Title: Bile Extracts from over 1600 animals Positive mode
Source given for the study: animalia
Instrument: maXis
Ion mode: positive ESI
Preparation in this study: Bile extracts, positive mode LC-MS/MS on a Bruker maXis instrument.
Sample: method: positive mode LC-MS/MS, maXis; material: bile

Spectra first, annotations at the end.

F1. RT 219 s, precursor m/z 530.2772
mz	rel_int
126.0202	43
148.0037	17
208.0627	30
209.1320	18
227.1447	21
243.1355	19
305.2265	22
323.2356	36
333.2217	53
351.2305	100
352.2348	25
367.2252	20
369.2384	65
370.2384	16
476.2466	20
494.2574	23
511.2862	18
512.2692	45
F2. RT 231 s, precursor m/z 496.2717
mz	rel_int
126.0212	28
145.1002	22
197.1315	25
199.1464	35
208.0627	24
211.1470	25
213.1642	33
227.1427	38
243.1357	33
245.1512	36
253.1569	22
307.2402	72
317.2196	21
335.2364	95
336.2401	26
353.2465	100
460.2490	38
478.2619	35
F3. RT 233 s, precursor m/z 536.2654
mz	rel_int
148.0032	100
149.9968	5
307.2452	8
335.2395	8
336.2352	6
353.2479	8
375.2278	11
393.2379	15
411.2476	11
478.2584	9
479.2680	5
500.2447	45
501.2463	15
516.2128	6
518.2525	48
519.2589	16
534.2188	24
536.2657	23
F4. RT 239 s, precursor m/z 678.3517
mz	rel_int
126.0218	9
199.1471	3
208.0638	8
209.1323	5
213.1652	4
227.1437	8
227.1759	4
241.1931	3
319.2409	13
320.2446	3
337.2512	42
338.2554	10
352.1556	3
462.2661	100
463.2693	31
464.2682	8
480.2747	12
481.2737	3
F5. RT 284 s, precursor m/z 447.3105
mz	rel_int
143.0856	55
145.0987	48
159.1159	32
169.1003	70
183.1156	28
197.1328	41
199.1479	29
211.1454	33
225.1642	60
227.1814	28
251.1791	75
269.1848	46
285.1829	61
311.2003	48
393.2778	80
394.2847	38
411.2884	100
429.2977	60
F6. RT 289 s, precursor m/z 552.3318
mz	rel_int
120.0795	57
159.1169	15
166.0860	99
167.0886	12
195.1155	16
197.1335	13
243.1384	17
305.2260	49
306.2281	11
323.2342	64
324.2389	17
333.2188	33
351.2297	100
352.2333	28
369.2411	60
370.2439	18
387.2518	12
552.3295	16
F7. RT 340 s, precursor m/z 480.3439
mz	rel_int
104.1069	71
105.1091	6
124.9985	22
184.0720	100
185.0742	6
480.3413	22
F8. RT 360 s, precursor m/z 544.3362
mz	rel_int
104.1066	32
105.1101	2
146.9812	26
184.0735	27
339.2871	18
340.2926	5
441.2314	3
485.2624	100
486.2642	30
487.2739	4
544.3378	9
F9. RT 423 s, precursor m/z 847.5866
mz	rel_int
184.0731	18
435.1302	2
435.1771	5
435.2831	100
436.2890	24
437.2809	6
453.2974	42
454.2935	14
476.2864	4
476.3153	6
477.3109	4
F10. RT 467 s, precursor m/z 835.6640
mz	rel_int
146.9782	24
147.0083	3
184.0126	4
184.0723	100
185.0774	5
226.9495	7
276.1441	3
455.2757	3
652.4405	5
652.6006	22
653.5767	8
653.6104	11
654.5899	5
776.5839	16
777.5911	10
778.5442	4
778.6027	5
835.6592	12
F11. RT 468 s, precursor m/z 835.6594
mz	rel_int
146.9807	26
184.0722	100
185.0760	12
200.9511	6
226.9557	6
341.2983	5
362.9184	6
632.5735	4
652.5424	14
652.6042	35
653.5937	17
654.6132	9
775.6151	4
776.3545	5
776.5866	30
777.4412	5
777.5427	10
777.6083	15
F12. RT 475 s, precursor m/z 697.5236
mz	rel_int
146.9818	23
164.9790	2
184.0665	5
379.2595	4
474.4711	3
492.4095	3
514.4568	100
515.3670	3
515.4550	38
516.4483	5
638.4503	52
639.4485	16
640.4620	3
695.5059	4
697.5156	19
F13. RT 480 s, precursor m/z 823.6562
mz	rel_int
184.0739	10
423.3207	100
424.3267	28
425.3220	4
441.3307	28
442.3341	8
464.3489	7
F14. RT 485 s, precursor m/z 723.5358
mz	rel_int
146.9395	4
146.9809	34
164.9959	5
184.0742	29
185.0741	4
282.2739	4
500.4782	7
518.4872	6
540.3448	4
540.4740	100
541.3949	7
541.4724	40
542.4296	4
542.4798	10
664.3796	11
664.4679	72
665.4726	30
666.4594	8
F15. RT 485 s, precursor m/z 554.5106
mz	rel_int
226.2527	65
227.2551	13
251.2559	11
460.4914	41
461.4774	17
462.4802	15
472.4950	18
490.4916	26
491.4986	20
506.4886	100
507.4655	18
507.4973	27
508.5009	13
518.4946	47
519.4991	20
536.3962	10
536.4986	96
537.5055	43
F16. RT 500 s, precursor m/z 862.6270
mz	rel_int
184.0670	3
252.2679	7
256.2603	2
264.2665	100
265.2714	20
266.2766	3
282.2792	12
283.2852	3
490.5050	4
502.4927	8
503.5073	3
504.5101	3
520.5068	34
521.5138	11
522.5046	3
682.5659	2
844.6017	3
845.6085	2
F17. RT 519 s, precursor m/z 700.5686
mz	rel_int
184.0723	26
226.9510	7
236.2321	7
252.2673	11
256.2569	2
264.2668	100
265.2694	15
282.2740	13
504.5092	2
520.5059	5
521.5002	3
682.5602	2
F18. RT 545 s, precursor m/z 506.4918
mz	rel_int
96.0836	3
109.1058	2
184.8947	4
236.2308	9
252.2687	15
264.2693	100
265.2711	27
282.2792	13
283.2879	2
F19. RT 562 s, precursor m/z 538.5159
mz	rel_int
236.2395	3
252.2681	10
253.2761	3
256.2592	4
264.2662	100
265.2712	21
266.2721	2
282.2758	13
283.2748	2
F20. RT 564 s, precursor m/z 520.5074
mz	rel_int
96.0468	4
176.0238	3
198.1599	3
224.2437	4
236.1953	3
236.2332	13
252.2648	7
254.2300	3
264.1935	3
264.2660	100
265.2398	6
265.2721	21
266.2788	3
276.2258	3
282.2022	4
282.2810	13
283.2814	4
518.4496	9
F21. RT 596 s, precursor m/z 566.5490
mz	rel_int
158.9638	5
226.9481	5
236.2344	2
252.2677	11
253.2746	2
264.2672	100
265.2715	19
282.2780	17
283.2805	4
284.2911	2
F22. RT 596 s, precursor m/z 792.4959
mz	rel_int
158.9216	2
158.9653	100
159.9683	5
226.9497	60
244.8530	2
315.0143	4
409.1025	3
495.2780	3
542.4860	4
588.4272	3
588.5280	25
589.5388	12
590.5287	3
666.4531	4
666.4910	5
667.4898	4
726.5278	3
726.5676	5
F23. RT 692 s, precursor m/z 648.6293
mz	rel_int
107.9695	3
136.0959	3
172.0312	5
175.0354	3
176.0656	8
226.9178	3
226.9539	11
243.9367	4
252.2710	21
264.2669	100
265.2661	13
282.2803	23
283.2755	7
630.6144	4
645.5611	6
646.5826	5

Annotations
F1 (530.2772): Ion C26H44NO8S+, likely [M+H]+ of C26H43NO8S; structure open. Likely class: Steroids and steroid derivatives.
Candidates for C26H43NO8S [M+H]+, with the chance of each: CC(C=CC(=O)NCCS(=O)(=O)O)C1CCC2C3C(O)C(O)C4CC(O)CCC4(C)C3CC(O)C12C 0.21; CC(CCC(=O)NCCS(=O)(=O)O)C1CCC2C3C(O)CC4CC(O)CCC4(C)C3C(=O)C(O)C12C (in silico) 0.07; something else 0.72
Peaks: 208.0627: C7H14NO4S+; 209.1320: C16H17+; 227.1447: C13H23OS+; 243.1355: C16H19O2+; 323.2356: C23H31O+; 351.2305: C24H31O2+; 367.2252: C24H31O3+; 476.2466: C26H38NO5S+; 494.2574: C26H40NO6S+; 512.2692: C26H42NO7S+
F2 (496.2717): Composition C26H42NO6S+; not identified further. Likely class: Steroids and steroid derivatives.
Peaks: 126.0212: C2H8NO3S+; 145.1002: C11H13+; 197.1315: C15H17+; 199.1464: C15H19+; 208.0627: C7H14NO4S+; 211.1470: C16H19+; 213.1642: C16H21+; 227.1427: C16H19O+; 243.1357: C16H19O2+; 245.1512: C16H21O2+; 253.1569: C18H21O+; 307.2402: C23H31+; 335.2364: C24H31O+; 353.2465: C24H33O2+; 460.2490: C26H38NO4S+; 478.2619: C26H40NO5S+
F3 (536.2654): Composition C26H43NNaO7S+; not identified further. Likely class: Steroids and steroid derivatives.
Peaks: 149.9968: C5H5NNaOS+; 411.2476: C24H36NaO4+; 518.2525: C26H41NNaO6S+; 536.2657: precursor
F4 (678.3517): Ion C32H56NO12S+, likely [M+H]+ of C32H55NO12S; structure open. Likely class: Steroids and steroid derivatives.
Candidates for C32H55NO12S [M+H]+, with the chance of each: CC(CCC(=O)NCCS(=O)(=O)O)C1CCC2C3C(O)CC4CC(OC5OC(CO)C(O)C(O)C5O)CCC4(C)C3CC(O)C12C 0.43; something else 0.57
Peaks: 126.0218: C2H8NO3S+; 208.0638: C7H14NO4S+; 209.1323: C16H17+; 213.1652: C13H25S+; 227.1437: C16H19O+; 319.2409: C24H31+; 337.2512: C24H33O+; 462.2661: C22H40NO9+
F5 (447.3105): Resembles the [M+H-2H2O]+ spectrum of 1beta-Hydroxycholic acid (CC(CCC(=O)O)C1CCC2C3C(O)CC4CC(O)CC(O)C4(C)C3CC(O)C12C, m/z 389.2686); the precursor differs by +C3H6O. That gives C27H43O5+. The formula is firmer than the structure.
Peaks: 143.0856: C11H11+; 159.1159: C12H15+; 169.1003: C13H13+; 183.1156: C14H15+; 197.1328: C15H17+; 199.1479: C15H19+; 225.1642: C17H21+; 285.1829: C19H25O2+; 393.2778: C27H37O2+; 394.2847: C27H38O2+•; 411.2884: C27H39O3+; 429.2977: C27H41O4+
F6 (552.3318): Ion C33H46NO6+, likely [M+H]+ of C33H45NO6; structure open. Likely class: Steroids and steroid derivatives.
Candidates for C33H45NO6 [M+H]+, with the chance of each: CC(CCC(=O)NC(Cc1ccccc1)C(=O)O)C1CCC2C3C(=O)CC4CC(O)CCC4(C)C3CC(=O)C12C (in silico) 0.20; something else 0.80
Peaks: 120.0795: C8H10N+; 159.1169: C12H15+; 166.0860: C9H12NO2+; 195.1155: C15H15+; 243.1384: C16H19O2+; 305.2260: C23H29+; 323.2342: C23H31O+; 333.2188: C24H29O+; 351.2297: C24H31O2+; 369.2411: C24H33O3+; 387.2518: C24H35O4+; 552.3295: precursor
F7 (480.3439): Ion C24H51NO6P+, likely [M+H]+ of C24H50NO6P; structure open. Likely class: Glycerophospholipids.
Peaks: 104.1069: C5H14NO+; 124.9985: C2H6O4P+; 184.0720: C5H15NO4P+; 480.3413: precursor
F8 (544.3362): Ion C26H52NNaO7P+, likely [M+Na]+ of C26H52NO7P; structure open. Likely class: Glycerophospholipids.
Peaks: 104.1066: C5H14NO+; 146.9812: C2H5NaO4P+; 485.2624: C23H43NaO7P+; 544.3378: precursor
F9 (847.5866): Composition C54H80NaO6+; not identified further.
Candidates for C27H40O3 [2M+Na]+, with the chance of each: Testosterone cypionate, CC12CCC(=O)C=C1CCC1C2CCC2(C)C(OC(=O)CCC3CCCC3)CCC12 0.30; spirost-4-en-3-one, CC1CCC2(OC1)OC1CC3C4CCC5=CC(=O)CCC5(C)C4CCC3(C)C1C2C 0.04; something else 0.66
Peaks: 184.0731: C9H12O4+•; 435.2831: C27H40NaO3+
F10 (835.6640): Composition C47H93N2NaO6P+; not identified further. Likely class: Sphingolipids.
Peaks: 778.6027: C44H86NNaO6P+; 835.6592: precursor
F11 (835.6594): Composition C47H93N2NaO6P+; not identified further. Likely class: Sphingolipids.
Peaks: 776.5866: C44H84NNaO6P+; 777.6083: C45H87NaO6P+
F12 (697.5236): Ion C37H75N2NaO6P+, likely [M+Na]+ of C37H75N2O6P; structure open.
Peaks: 146.9818: C2H5NaO4P+; 638.4503: C34H66NNaO6P+; 639.4485: C33H65N2NaO6P+; 697.5156: precursor
F13 (823.6562): Composition C54H88NaO4+; not identified further. Likely class: Steroids and steroid derivatives.
Peaks: 423.3207: C27H44NaO2+; 441.3307: C27H46NaO3+
F14 (723.5358): Ion C39H77N2NaO6P+, likely [M+Na]+ of C39H77N2O6P; structure open. Likely class: Sphingolipids.
Peaks: 146.9809: C2H5NaO4P+; 184.0742: C12H10NO+; 518.4872: C32H65NNaO2+; 541.3949: C29H59NaO5P+; 664.4679: C36H68NNaO6P+
F15 (554.5106): Ion C34H68NO4+, likely [M+H]+ of C34H67NO4; structure open. Likely class: Sphingolipids.
Peaks: 226.2527: C15H32N+; 506.4886: C33H64NO2+; 518.4946: C34H64NO2+; 536.4986: C34H66NO3+
F16 (862.6270): Hex2Cer 18:1;O2/16:0, C46H87NO13, [M+H]+ (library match). Belongs to dihexosylceramide.
Peaks: 252.2679: C17H34N+; 264.2665: C18H34N+; 282.2792: C18H36NO+; 520.5068: C34H66NO2+
F17 (700.5686): hexosylceramide; HexCer 18:1;O2/16:0; C40H77NO8; [M+H]+. Double-bond positions are not determined.
Peaks: 252.2673: C17H34N+; 264.2668: C18H34N+; 520.5059: C34H66NO2+
F18 (506.4918): Lipid: Cer 18:1;O2/15:0 (C33H65NO3, [M+H-H2O]+).
Peaks: 252.2687: C17H34N+; 264.2693: C18H34N+; 282.2792: C18H36NO+
F19 (538.5159): Lipid: Cer 18:1;O2/16:0 (C34H67NO3, [M+H]+). Double-bond positions are not determined.
Peaks: 252.2681: C17H34N+; 264.2662: C18H34N+
F20 (520.5074): Level 3: Cer 18:1;O2/16:0 | C34H67NO3 | [M+H-H2O]+. Double-bond positions are not determined.
Peaks: 264.2660: C18H34N+
F21 (566.5490): Cer 18:1;O2/18:0, C36H71NO3, [M+H]+; ceramide by its class-specific fragments.
Peaks: 252.2677: C17H34N+; 264.2672: C18H34N+; 282.2780: C18H36NO+
F22 (792.4959): No confident match or formula.
F23 (648.6293): Head-group and chain ions give ceramide: Cer 18:1;O2/24:1, C42H81NO3, [M+H]+.
Peaks: 264.2669: C18H34N+; 630.6144: C42H80NO2+
